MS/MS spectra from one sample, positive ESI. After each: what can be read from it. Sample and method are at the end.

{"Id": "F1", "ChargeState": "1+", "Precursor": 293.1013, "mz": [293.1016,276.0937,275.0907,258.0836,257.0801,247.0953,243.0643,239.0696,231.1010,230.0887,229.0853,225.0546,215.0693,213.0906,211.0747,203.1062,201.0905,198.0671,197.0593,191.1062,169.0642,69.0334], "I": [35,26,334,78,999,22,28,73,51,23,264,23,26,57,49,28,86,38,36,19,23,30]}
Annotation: [M+H]+, C15H16O6, CC12CC(O)C(O)C=C1c1cc(OC)cc(O)c1C(=O)O2, Altenuene [level 2]. tR 0.6 min.
Assigned peaks: m/z 69.0334 C4H5O+; m/z 169.0642 C12H9O+; m/z 191.1062 C12H15O2+; m/z 197.0593 C13H9O2+ (loss of C2H8O4); m/z 201.0905 C13H13O2+ (loss of C2H4O4); m/z 203.1062 C13H15O2+ (loss of C2H2O4); m/z 211.0747 C14H11O2+ (loss of CH6O4); m/z 213.0906 C14H13O2+ (loss of CH4O4); m/z 215.0693 C13H11O3+ (loss of C2H6O3); m/z 225.0546 C14H9O3+ (loss of CH8O3); m/z 229.0853 C14H13O3+ (loss of CH2O2 + H2O); m/z 231.1010 C14H15O3+ (loss of CH2O3); m/z 239.0696 C15H11O3+ (loss of 3 H2O); m/z 257.0801 C15H13O4+ (loss of 2 H2O); m/z 275.0907 C15H15O5+ (loss of H2O); m/z 293.1016 precursor

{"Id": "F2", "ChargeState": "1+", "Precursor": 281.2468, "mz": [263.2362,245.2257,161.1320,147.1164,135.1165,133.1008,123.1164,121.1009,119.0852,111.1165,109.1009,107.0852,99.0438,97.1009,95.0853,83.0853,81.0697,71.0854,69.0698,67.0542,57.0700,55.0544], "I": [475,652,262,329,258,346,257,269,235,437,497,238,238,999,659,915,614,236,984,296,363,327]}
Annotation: Composition C18H33O2+; not identified further. (p = 1.00). tR 0.8 min.
Assigned peaks: m/z 55.0544 C4H7+; m/z 57.0700 C4H9+; m/z 67.0542 C5H7+; m/z 69.0698 C5H9+; m/z 71.0854 C5H11+; m/z 81.0697 C6H9+; m/z 83.0853 C6H11+; m/z 95.0853 C7H11+; m/z 97.1009 C7H13+; m/z 99.0438 C5H7O2+; m/z 107.0852 C8H11+; m/z 109.1009 C8H13+; m/z 111.1165 C8H15+; m/z 119.0852 C9H11+; m/z 121.1009 C9H13+; m/z 123.1164 C9H15+; m/z 133.1008 C10H13+; m/z 135.1165 C10H15+; m/z 147.1164 C11H15+; m/z 245.2257 C18H29+ (loss of 2 H2O); m/z 263.2362 C18H31O+ (loss of H2O)

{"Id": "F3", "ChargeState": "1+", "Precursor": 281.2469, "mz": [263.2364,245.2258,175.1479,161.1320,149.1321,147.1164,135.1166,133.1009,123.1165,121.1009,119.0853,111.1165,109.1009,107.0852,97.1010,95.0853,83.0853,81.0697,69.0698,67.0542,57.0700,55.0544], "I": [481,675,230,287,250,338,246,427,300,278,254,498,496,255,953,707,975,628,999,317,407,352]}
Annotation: Composition C18H33O2+; not identified further. (p = 1.00). tR 0.9 min.
Assigned peaks: m/z 55.0544 C4H7+; m/z 57.0700 C4H9+; m/z 67.0542 C5H7+; m/z 69.0698 C5H9+; m/z 81.0697 C6H9+; m/z 83.0853 C6H11+; m/z 95.0853 C7H11+; m/z 97.1010 C7H13+; m/z 107.0852 C8H11+; m/z 109.1009 C8H13+; m/z 111.1165 C8H15+; m/z 119.0853 C9H11+; m/z 121.1009 C9H13+; m/z 123.1165 C9H15+; m/z 133.1009 C10H13+; m/z 135.1166 C10H15+; m/z 147.1164 C11H15+; m/z 149.1321 C11H17+; m/z 245.2258 C18H29+ (loss of 2 H2O); m/z 263.2364 C18H31O+ (loss of H2O)

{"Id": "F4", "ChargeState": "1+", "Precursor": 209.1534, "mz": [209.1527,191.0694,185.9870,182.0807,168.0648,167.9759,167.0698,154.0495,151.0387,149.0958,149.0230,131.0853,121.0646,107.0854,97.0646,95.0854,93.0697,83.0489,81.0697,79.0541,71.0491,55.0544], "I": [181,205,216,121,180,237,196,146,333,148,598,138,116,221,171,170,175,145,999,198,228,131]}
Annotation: Composition C13H21O2+; not identified further. (p = 0.98). tR 0.9 min.
Assigned peaks: m/z 55.0544 C4H7+; m/z 71.0491 C4H7O+; m/z 79.0541 C6H7+; m/z 81.0697 C6H9+; m/z 83.0489 C5H7O+; m/z 93.0697 C7H9+; m/z 95.0854 C7H11+; m/z 97.0646 C6H9O+; m/z 107.0854 C8H11+; m/z 121.0646 C8H9O+ (loss of C5H12O); m/z 131.0853 C10H11+ (loss of C3H10O2); m/z 149.0958 C10H13O+ (loss of C3H8O); m/z 209.1527 precursor
Ranked candidates for C13H20O2 [M+H]+: CC(=O)C=CC12OC1(C)CCCC2(C)C 0.10; CC1CC=C2C(C)(C)CC(=O)CC2(C)O1 0.06; (5alpha,8beta,9beta)-5,9-Epoxy-3,6-megastigmadien-8-ol, CC1OC2(C)C=CCC(C)(C)C2=CC1O 0.05; none of these 0.79

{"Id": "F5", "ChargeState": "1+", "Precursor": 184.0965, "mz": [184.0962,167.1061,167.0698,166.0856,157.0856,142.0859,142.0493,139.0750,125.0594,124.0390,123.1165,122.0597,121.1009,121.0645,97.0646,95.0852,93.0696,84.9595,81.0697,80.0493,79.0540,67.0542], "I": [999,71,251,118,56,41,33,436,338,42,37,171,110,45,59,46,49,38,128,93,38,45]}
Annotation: C9H14NO3+; most likely C9H13NO3 as [M+H]+. No structure assigned. (p = 0.92). tR 0.9 min.
Assigned peaks: m/z 67.0542 C5H7+; m/z 79.0540 C6H7+; m/z 80.0493 C5H6N+; m/z 81.0697 C6H9+; m/z 93.0696 C7H9+ (loss of C2H5NO3); m/z 95.0852 C7H11+ (loss of C2H3NO3); m/z 97.0646 C6H9O+ (loss of C3H5NO2); m/z 121.0645 C8H9O+ (loss of CH5NO2); m/z 122.0597 C7H8NO+ (loss of C2H6O2); m/z 124.0390 C6H6NO2+ (loss of C3H8O); m/z 125.0594 C7H9O2+ (loss of C2H5NO); m/z 139.0750 C8H11O2+ (loss of CH3NO); m/z 142.0493 C6H8NO3+ (loss of C3H6); m/z 142.0859 C7H12NO2+ (loss of C2H2O); m/z 157.0856 C8H13O3+ (loss of HCN); m/z 166.0856 C9H12NO2+ (loss of H2O); m/z 167.0698 C9H11O3+ (loss of NH3); m/z 184.0962 precursor
Ranked candidates for C9H13NO3 [M+H]+: 3-Aipta, CC(=O)C1=C(O)C(C(C)C)NC1=O 0.20; none of these 0.80

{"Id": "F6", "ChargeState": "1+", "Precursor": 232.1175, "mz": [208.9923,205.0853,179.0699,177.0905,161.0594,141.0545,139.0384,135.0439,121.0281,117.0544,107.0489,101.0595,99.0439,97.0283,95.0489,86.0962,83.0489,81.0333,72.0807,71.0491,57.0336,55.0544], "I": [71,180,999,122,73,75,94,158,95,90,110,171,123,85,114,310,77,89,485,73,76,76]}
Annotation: Composition C10H18NO5+; not identified further. (p = 1.00). tR 0.8 min.
Assigned peaks: m/z 55.0544 C4H7+; m/z 57.0336 C3H5O+; m/z 71.0491 C4H7O+; m/z 81.0333 C5H5O+; m/z 83.0489 C5H7O+; m/z 95.0489 C6H7O+; m/z 97.0283 C5H5O2+; m/z 99.0439 C5H7O2+; m/z 101.0595 C5H9O2+; m/z 107.0489 C7H7O+; m/z 117.0544 C5H9O3+; m/z 121.0281 C7H5O2+; m/z 135.0439 C8H7O2+ (loss of C2H11NO3); m/z 139.0384 C7H7O3+ (loss of C3H11NO2); m/z 141.0545 C7H9O3+ (loss of C3H9NO2); m/z 161.0594 C10H9O2+ (loss of H9NO3); m/z 179.0699 C10H11O3+ (loss of 2 H2O + NH3)

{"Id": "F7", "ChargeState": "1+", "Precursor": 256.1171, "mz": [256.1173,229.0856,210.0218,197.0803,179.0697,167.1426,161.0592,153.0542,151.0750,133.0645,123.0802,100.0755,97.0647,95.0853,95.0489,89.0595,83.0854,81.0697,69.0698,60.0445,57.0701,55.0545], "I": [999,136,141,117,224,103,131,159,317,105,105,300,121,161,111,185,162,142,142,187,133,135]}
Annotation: Composition C12H18NO5+; not identified further. (p = 0.99). tR 0.8 min.
Assigned peaks: m/z 55.0545 C4H7+; m/z 57.0701 C4H9+; m/z 60.0445 C2H6NO+; m/z 69.0698 C5H9+; m/z 81.0697 C6H9+; m/z 83.0854 C6H11+; m/z 89.0595 C4H9O2+; m/z 95.0489 C6H7O+; m/z 95.0853 C7H11+; m/z 97.0647 C6H9O+; m/z 100.0755 C5H10NO+; m/z 123.0802 C8H11O+; m/z 133.0645 C9H9O+; m/z 151.0750 C9H11O2+; m/z 153.0542 C8H9O3+; m/z 161.0592 C10H9O2+ (loss of C2H9NO3); m/z 179.0697 C10H11O3+ (loss of C2H7NO2); m/z 197.0803 C10H13O4+ (loss of C2H5NO); m/z 256.1173 precursor
Ranked candidates for C12H17NO5 [M+H]+: Rubrobramide, CC(C)CC12NC(=O)C3(O)C(=O)CC(C)(OC13)O2 0.09; CCC(C)C12NC(=O)C3(O)C(=O)CC(C)(OC31)O2 0.03; none of these 0.88

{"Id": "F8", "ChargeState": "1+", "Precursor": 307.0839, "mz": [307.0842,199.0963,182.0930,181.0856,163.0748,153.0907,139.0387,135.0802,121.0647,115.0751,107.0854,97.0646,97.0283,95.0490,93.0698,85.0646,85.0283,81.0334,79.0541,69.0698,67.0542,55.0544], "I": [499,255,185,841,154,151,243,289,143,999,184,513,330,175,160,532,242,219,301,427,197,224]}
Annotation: C12H19O7S+ fits the precursor and fragments; [M+H]+ of C12H18O7S. Structure not assigned. tR 0.9 min.
Assigned peaks: m/z 55.0544 C4H7+; m/z 67.0542 C5H7+; m/z 69.0698 C5H9+; m/z 79.0541 C6H7+; m/z 81.0334 C5H5O+; m/z 85.0283 C4H5O2+; m/z 85.0646 C5H9O+; m/z 93.0698 C7H9+; m/z 95.0490 C6H7O+; m/z 97.0283 C5H5O2+; m/z 97.0646 C6H9O+; m/z 107.0854 C8H11+; m/z 115.0751 C6H11O2+; m/z 121.0647 C8H9O+; m/z 135.0802 C9H11O+; m/z 139.0387 C7H7O3+; m/z 153.0907 C9H13O2+; m/z 163.0748 C10H11O2+; m/z 181.0856 C10H13O3+; m/z 182.0930 C10H14O3+•; m/z 199.0963 C10H15O4+; m/z 307.0842 precursor

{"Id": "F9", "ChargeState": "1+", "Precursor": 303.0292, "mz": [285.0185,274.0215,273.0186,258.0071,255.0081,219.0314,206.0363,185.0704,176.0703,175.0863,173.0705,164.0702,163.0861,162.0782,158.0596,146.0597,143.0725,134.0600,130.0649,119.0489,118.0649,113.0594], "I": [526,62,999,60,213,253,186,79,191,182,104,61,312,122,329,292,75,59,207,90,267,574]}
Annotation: C12H13Cl2N2O3+; most likely C12H12Cl2N2O3 as [M+H]+. No structure assigned. (p = 0.92). tR 1.0 min.
Assigned peaks: m/z 113.0594 C6H9O2+; m/z 118.0649 C8H8N+; m/z 119.0489 C8H7O+; m/z 130.0649 C9H8N+; m/z 134.0600 C8H8NO+; m/z 146.0597 C9H8NO+; m/z 158.0596 C10H8NO+; m/z 162.0782 C9H10N2O+•; m/z 163.0861 C9H11N2O+; m/z 164.0702 C9H10NO2+; m/z 173.0705 C10H9N2O+; m/z 175.0863 C10H11N2O+; m/z 176.0703 C10H10NO2+; m/z 185.0704 C11H9N2O+; m/z 206.0363 C11H9ClNO+ (loss of CH4ClNO2); m/z 219.0314 C11H8ClN2O+ (loss of CH5ClO2); m/z 255.0081 C11H9Cl2N2O+ (loss of CH4O2); m/z 258.0071 C11H10Cl2NO2+ (loss of CH3NO); m/z 273.0186 C11H11Cl2N2O2+ (loss of CH2O); m/z 285.0185 C12H11Cl2N2O2+ (loss of H2O)

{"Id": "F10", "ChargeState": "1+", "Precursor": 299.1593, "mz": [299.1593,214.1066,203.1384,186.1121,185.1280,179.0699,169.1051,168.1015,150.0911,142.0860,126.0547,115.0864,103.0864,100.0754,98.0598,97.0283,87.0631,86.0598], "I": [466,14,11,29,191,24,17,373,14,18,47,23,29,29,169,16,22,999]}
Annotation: Ion formula probably C14H23N2O5+. (p = 0.71). tR 0.6 min.
Assigned peaks: m/z 86.0598 C4H8NO+; m/z 98.0598 C5H8NO+; m/z 126.0547 C6H8NO2+; m/z 168.1015 C9H14NO2+; m/z 185.1280 C9H17N2O2+; m/z 299.1593 precursor

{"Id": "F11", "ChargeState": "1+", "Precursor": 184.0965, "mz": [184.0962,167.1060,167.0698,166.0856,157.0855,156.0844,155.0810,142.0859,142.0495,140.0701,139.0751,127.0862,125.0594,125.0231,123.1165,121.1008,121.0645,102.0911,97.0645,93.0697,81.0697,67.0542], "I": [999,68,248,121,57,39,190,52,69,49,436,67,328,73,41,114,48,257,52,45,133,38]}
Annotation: Composition C9H14NO3+; not identified further. (p = 0.99). tR 0.6 min.
Assigned peaks: m/z 67.0542 C5H7+; m/z 81.0697 C6H9+; m/z 93.0697 C7H9+ (loss of C2H5NO3); m/z 97.0645 C6H9O+ (loss of C3H5NO2); m/z 102.0911 C5H12NO+ (loss of C4H2O2); m/z 121.0645 C8H9O+ (loss of CH5NO2); m/z 125.0231 C6H5O3+ (loss of C3H9N); m/z 125.0594 C7H9O2+ (loss of C2H5NO); m/z 139.0751 C8H11O2+ (loss of CH3NO); m/z 140.0701 C7H10NO2+ (loss of C2H4O); m/z 142.0495 C6H8NO3+ (loss of C3H6); m/z 142.0859 C7H12NO2+ (loss of C2H2O); m/z 166.0856 C9H12NO2+ (loss of H2O); m/z 167.0698 C9H11O3+ (loss of NH3); m/z 184.0962 precursor

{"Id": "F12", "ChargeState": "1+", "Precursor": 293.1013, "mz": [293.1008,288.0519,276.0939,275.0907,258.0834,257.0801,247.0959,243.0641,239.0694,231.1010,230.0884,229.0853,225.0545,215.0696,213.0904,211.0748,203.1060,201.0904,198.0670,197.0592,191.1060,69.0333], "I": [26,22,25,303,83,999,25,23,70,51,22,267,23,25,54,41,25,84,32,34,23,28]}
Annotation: Putatively Altenuene (C15H16O6, [M+H]+): COc1cc(O)c2c(c1)C1=CC(O)C(O)CC1(C)OC2=O Regioisomers cannot be ruled out by MS2. tR 0.9 min.
Assigned peaks: m/z 69.0333 C4H5O+; m/z 191.1060 C12H15O2+; m/z 197.0592 C13H9O2+ (loss of C2H8O4); m/z 201.0904 C13H13O2+ (loss of C2H4O4); m/z 203.1060 C13H15O2+ (loss of C2H2O4); m/z 211.0748 C14H11O2+ (loss of CH6O4); m/z 213.0904 C14H13O2+ (loss of CH4O4); m/z 215.0696 C13H11O3+ (loss of C2H6O3); m/z 225.0545 C14H9O3+ (loss of CH8O3); m/z 229.0853 C14H13O3+ (loss of CH2O2 + H2O); m/z 231.1010 C14H15O3+ (loss of CH2O3); m/z 239.0694 C15H11O3+ (loss of 3 H2O); m/z 257.0801 C15H13O4+ (loss of 2 H2O); m/z 275.0907 C15H15O5+ (loss of H2O); m/z 293.1008 precursor

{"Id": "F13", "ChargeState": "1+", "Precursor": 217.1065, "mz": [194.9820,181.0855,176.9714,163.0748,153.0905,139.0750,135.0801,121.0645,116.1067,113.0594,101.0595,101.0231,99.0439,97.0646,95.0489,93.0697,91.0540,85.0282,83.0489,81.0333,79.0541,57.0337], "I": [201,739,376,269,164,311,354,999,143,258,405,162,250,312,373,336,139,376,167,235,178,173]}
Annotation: Composition C10H17O5+; not identified further. (p = 0.99). tR 0.8 min.
Assigned peaks: m/z 57.0337 C3H5O+; m/z 79.0541 C6H7+; m/z 81.0333 C5H5O+; m/z 83.0489 C5H7O+; m/z 85.0282 C4H5O2+; m/z 91.0540 C7H7+; m/z 93.0697 C7H9+; m/z 95.0489 C6H7O+; m/z 97.0646 C6H9O+; m/z 99.0439 C5H7O2+; m/z 101.0231 C4H5O3+; m/z 101.0595 C5H9O2+; m/z 113.0594 C6H9O2+; m/z 121.0645 C8H9O+ (loss of C2H8O4); m/z 135.0801 C9H11O+ (loss of CH6O4); m/z 139.0750 C8H11O2+ (loss of C2H6O3); m/z 153.0905 C9H13O2+ (loss of CH2O2 + H2O); m/z 163.0748 C10H11O2+ (loss of 3 H2O); m/z 181.0855 C10H13O3+ (loss of 2 H2O)

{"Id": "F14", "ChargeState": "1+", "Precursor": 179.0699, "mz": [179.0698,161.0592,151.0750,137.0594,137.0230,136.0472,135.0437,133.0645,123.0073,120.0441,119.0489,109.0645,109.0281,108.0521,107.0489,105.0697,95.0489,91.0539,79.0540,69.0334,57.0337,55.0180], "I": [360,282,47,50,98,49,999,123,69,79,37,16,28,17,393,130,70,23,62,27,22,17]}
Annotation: Level 3: related to the [M+H-H2O]+ ion of Caffeic acid, O=C(O)C=Cc1ccc(O)c(O)c1, with +CH4 (+16.0313 Da). (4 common, 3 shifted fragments) That gives C10H11O3+. The link is tentative. tR 0.9 min.
Assigned peaks: m/z 79.0540 C6H7+; m/z 95.0489 C6H7O+ (loss of C4H4O2); m/z 105.0697 C8H9+ (loss of C2H2O3); m/z 107.0489 C7H7O+ (loss of C3H4O2); m/z 133.0645 C9H9O+ (loss of CH2O2); m/z 135.0437 C8H7O2+ (loss of C2H4O); m/z 151.0750 C9H11O2+ (loss of CO); m/z 161.0592 C10H9O2+ (loss of H2O); m/z 179.0698 precursor

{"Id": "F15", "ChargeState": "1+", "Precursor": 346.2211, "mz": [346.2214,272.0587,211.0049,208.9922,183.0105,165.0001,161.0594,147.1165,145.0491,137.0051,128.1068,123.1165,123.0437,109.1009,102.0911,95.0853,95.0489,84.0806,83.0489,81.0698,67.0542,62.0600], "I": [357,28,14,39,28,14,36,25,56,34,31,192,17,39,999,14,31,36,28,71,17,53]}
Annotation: C17H32NO6+; most likely C17H31NO6 as [M+H]+. No structure assigned. (p = 0.97). tR 0.8 min.
Assigned peaks: m/z 62.0600 C2H8NO+; m/z 81.0698 C6H9+; m/z 102.0911 C5H12NO+; m/z 123.1165 C9H15+; m/z 145.0491 C6H9O4+; m/z 346.2214 precursor
Ranked candidates for C17H31NO6 [M+H]+: CC1(C)CC(OC(=O)CCC(=O)OCCO)CC(C)(C)N1CCO (in silico) 0.16; CC1(C)CC(OCCOC(=O)CCC(=O)O)CC(C)(C)N1CCO (in silico) 0.05; none of these 0.79

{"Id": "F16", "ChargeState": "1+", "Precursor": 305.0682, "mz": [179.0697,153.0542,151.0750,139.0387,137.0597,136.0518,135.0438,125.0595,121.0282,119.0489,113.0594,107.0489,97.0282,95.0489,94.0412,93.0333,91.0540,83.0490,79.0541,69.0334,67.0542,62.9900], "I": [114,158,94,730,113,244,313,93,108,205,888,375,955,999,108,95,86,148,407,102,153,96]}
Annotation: C12H17O7S+; most likely C12H16O7S as [M+H]+. No structure assigned. This ion alone may not settle the call. (p = 0.91). tR 0.8 min.
Assigned peaks: m/z 62.9900 CH3OS+; m/z 67.0542 C5H7+; m/z 69.0334 C4H5O+; m/z 79.0541 C6H7+; m/z 83.0490 C5H7O+; m/z 91.0540 C7H7+; m/z 93.0333 C6H5O+; m/z 94.0412 C6H6O+•; m/z 95.0489 C6H7O+; m/z 97.0282 C5H5O2+; m/z 107.0489 C7H7O+; m/z 113.0594 C6H9O2+; m/z 119.0489 C8H7O+; m/z 121.0282 C7H5O2+; m/z 125.0595 C7H9O2+; m/z 135.0438 C8H7O2+; m/z 136.0518 C8H8O2+•; m/z 137.0597 C8H9O2+; m/z 139.0387 C7H7O3+; m/z 151.0750 C9H11O2+; m/z 153.0542 C8H9O3+; m/z 179.0697 C10H11O3+

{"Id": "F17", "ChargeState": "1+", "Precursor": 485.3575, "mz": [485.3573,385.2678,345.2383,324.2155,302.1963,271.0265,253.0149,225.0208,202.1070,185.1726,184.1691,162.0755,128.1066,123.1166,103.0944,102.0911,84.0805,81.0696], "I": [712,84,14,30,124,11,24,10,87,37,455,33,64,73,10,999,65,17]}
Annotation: C26H49N2O6+; most likely C26H48N2O6 as [M+H]+. No structure assigned. Likely class: Piperidines. (p = 0.98). tR 0.8 min.
Assigned peaks: m/z 84.0805 C5H10N+; m/z 102.0911 C5H12NO+; m/z 123.1166 C9H15+; m/z 128.1066 C7H14NO+; m/z 184.1691 C11H22NO+; m/z 202.1070 C9H16NO4+; m/z 302.1963 C15H28NO5+; m/z 385.2678 C20H37N2O5+; m/z 485.3573 precursor
Ranked candidates for C26H48N2O6 [M+H]+: CC1(C)CC(OC(=O)CCC(=O)OC2CC(C)(C)N(CCO)C(C)(C)C2)CC(C)(C)N1CCO 0.49; CCON1C(C)(C)CC(OC(=O)CCC(=O)OC2CC(C)(C)N(OCC)C(C)(C)C2)CC1(C)C 0.05; none of these 0.46

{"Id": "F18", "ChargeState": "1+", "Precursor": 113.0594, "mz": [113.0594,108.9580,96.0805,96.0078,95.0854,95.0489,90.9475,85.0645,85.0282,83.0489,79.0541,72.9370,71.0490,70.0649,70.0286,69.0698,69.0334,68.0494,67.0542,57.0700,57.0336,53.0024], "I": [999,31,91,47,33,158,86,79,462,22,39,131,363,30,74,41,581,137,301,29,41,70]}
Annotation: Composition C6H9O2+; not identified further. (p = 1.00). tR 0.6 min.
Assigned peaks: m/z 53.0024 C3HO+ (loss of C3H8O); m/z 57.0336 C3H5O+ (loss of C3H4O); m/z 57.0700 C4H9+ (loss of C2O2); m/z 67.0542 C5H7+ (loss of CH2O2); m/z 69.0334 C4H5O+ (loss of C2H4O); m/z 69.0698 C5H9+ (loss of CO2); m/z 71.0490 C4H7O+ (loss of C2H2O); m/z 85.0282 C4H5O2+ (loss of C2H4); m/z 85.0645 C5H9O+ (loss of CO); m/z 95.0489 C6H7O+ (loss of H2O); m/z 113.0594 precursor
Ranked candidates for C6H10O3 [M+H-H2O]+: (Hydroxyethyl)methacrylate, C=C(C)C(=O)OCCO 0.14; none of these 0.86

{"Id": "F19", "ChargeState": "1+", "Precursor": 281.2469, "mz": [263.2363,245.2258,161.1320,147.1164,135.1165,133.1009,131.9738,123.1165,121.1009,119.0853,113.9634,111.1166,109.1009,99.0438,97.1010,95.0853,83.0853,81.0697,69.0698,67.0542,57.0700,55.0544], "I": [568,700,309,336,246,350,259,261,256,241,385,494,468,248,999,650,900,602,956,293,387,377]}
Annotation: Composition C18H33O2+; not identified further. (p = 1.00). tR 0.6 min.
Assigned peaks: m/z 55.0544 C4H7+; m/z 57.0700 C4H9+; m/z 67.0542 C5H7+; m/z 69.0698 C5H9+; m/z 81.0697 C6H9+; m/z 83.0853 C6H11+; m/z 95.0853 C7H11+; m/z 97.1010 C7H13+; m/z 99.0438 C5H7O2+; m/z 109.1009 C8H13+; m/z 111.1166 C8H15+; m/z 119.0853 C9H11+; m/z 121.1009 C9H13+; m/z 123.1165 C9H15+; m/z 133.1009 C10H13+; m/z 135.1165 C10H15+; m/z 147.1164 C11H15+; m/z 245.2258 C18H29+ (loss of 2 H2O); m/z 263.2363 C18H31O+ (loss of H2O)

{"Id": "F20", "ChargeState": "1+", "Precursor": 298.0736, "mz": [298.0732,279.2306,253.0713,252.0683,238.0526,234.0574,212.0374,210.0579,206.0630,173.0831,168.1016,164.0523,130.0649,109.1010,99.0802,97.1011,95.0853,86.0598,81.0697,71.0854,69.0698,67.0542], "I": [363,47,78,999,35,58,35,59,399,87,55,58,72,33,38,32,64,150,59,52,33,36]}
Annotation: C13H16NO5S+; most likely C13H15NO5S as [M+H]+. No structure assigned. (p = 0.91). tR 0.7 min.
Assigned peaks: m/z 71.0854 C5H11+; m/z 81.0697 C6H9+; m/z 86.0598 C4H8NO+; m/z 95.0853 C7H11+; m/z 130.0649 C9H8N+; m/z 164.0523 C9H10NS+; m/z 168.1016 C9H14NO2+; m/z 206.0630 C11H12NOS+ (loss of C2H4O4); m/z 210.0579 C10H12NO2S+ (loss of C3H4O3); m/z 234.0574 C12H12NO2S+ (loss of CH2O2 + H2O); m/z 252.0683 C12H14NO3S+ (loss of CH2O2); m/z 298.0732 precursor

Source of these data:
Sample origin: Alternaria
Mass spectrometer: Q Exactive
Preparation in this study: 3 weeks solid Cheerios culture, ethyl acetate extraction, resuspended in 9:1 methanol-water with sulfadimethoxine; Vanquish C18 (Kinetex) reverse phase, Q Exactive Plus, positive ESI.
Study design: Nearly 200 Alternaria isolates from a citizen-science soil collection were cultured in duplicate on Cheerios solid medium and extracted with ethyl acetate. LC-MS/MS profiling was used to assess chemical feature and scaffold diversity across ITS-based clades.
Extract: ethyl acetate
Method: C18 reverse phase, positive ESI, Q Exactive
Material: fungal culture extract
Time: 3 weeks
Title: Chemical and Genetic Fungal Diversity
Keywords: LCMS, ALTERNARIA
